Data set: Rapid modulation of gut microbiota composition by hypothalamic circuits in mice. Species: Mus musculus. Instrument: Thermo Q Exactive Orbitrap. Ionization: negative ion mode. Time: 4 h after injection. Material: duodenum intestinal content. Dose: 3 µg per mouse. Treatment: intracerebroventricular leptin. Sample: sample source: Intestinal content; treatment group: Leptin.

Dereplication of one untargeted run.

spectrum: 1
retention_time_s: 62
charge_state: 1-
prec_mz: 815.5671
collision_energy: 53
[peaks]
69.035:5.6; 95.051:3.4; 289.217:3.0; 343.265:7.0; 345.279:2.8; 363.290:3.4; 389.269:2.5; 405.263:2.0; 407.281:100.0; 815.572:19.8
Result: Assigned ions: 407.281 C24H39O5-, 343.265 C23H35O2-, 95.051 C6H7O-, 69.035 C4H5O-. cholic acid, C24H40O5, [2M-H]-, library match (level 2). SMILES CC(CCC(=O)O)C1CCC2C3C(O)CC4CC(O)CCC4(C)C3CC(O)C12C No standard was run, so an isomer is possible. Belongs to Steroids and steroid derivatives.

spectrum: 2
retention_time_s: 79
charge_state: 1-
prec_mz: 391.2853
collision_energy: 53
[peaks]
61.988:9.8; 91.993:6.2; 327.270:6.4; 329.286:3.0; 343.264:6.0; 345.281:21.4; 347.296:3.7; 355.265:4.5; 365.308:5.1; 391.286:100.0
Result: Fragments: 355.265 C24H35O2-, 345.281 C23H37O2-, 343.264 C23H35O2-, 327.270 C23H35O-. The ion is C24H39O4-. Likely class: Steroids and steroid derivatives. (p = 1.00)

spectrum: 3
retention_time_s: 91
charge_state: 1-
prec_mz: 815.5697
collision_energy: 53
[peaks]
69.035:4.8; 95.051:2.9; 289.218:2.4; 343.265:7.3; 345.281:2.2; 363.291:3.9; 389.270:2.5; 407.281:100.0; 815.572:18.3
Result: Assigned ions: 407.281 C24H39O5-, 363.291 C23H39O3-, 343.265 C23H35O2-, 69.035 C4H5O-. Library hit: cholic acid; C24H40O5; [2M-H]-; CC(CCC(=O)O)C1CCC2C3C(O)CC4CC(O)CCC4(C)C3CC(O)C12C. Belongs to Lipids and lipid-like molecules > Steroids and steroid derivatives.

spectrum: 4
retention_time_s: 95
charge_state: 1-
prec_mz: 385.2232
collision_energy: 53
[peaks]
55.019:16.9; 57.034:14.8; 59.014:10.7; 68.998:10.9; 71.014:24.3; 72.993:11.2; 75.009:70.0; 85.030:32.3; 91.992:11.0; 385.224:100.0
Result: Fragment formulas: 85.030 C4H5O2-, 75.009 C2H3O3-, 71.014 C3H3O2-. Ion formula probably C20H33O7-. (p = 0.67)

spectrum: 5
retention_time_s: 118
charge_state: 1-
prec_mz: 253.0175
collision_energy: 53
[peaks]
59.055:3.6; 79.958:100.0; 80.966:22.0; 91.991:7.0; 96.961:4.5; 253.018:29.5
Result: Likely formula C11H10O5S ([M-H]-, ion C11H9O5S-). (p = 0.98).
Chance of each structure for C11H10O5S [M-H]-: menadione sulfonic acid, CC1(S(=O)(=O)O)CC(=O)c2ccccc2C1=O 0.21 | other 0.79

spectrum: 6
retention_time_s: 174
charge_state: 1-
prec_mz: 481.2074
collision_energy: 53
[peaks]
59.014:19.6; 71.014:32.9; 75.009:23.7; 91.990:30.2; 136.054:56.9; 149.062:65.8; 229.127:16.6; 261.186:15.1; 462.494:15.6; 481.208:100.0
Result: Fragment formulas: 261.186 C17H25O2-, 149.062 C9H9O2-, 75.009 C2H3O3-, 71.014 C3H3O2-, 59.014 C2H3O2-. Likely formula C24H34O10 ([M-H]-, ion C24H33O10-). (p = 0.94)

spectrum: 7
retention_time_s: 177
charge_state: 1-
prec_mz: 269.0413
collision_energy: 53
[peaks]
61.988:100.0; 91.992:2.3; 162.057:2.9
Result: Ion formula probably C10H9N2O7-. (p = 0.59)

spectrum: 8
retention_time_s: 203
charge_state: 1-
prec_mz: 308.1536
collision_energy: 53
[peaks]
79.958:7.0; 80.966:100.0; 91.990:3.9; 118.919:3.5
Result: Likely formula C13H27NO5S ([M-H]-, ion C13H26NO5S-). (p = 0.98)

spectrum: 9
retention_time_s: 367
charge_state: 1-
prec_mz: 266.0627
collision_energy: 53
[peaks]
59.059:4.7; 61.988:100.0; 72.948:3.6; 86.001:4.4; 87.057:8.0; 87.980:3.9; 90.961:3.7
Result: Level 4: C7H12N3O8-.

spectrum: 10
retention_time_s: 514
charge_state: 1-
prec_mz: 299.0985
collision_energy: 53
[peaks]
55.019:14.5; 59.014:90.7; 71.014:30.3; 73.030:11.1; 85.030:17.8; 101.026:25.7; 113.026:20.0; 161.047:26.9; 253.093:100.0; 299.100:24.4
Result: Assigned ions: 253.093 C9H17O8-, 59.014 C2H3O2-. The ion is C10H19O10-. (p = 1.00)

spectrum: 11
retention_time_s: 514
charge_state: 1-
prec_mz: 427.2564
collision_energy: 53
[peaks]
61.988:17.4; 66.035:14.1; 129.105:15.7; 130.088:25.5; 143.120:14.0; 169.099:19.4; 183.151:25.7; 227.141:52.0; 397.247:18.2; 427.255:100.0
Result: Main product ions: 227.141 C11H19N2O3-, 183.151 C10H19N2O-. The ion is C20H35N4O6-. (p = 0.99)

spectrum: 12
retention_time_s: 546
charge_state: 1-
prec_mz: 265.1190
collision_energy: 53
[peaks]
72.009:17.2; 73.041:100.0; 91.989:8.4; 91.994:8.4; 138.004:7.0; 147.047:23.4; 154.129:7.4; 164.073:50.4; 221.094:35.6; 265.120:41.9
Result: Peaks explained: 221.094 C11H13N2O3-, 164.073 C9H10NO2-, 73.041 C2H5N2O-, 72.009 C2H2NO2-. [M-H]- of C13H18N2O4: H-Thr-Phe-OH, CC(O)C(N)C(=O)NC(Cc1ccccc1)C(=O)O, or an isomer much like it. Likely class: Carboxylic acids and derivatives. (p = 0.92).
Chance of each structure for C13H18N2O4 [M-H]-: H-Thr-Phe-OH, CC(O)C(N)C(=O)NC(Cc1ccccc1)C(=O)O 0.92 | other 0.08

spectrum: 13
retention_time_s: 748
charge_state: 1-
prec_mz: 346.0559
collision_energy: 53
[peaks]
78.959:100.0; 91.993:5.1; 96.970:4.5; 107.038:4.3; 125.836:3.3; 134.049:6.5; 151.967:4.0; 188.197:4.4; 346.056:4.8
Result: Peaks explained: 96.970 H2O4P-, 78.959 O3P-. The ion is C10H13N5O7P-. Likely class: Purine nucleotides. (p = 1.00)

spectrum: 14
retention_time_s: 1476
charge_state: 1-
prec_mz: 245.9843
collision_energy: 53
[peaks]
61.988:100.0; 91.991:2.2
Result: Level 4: C4H9NO7PS-.
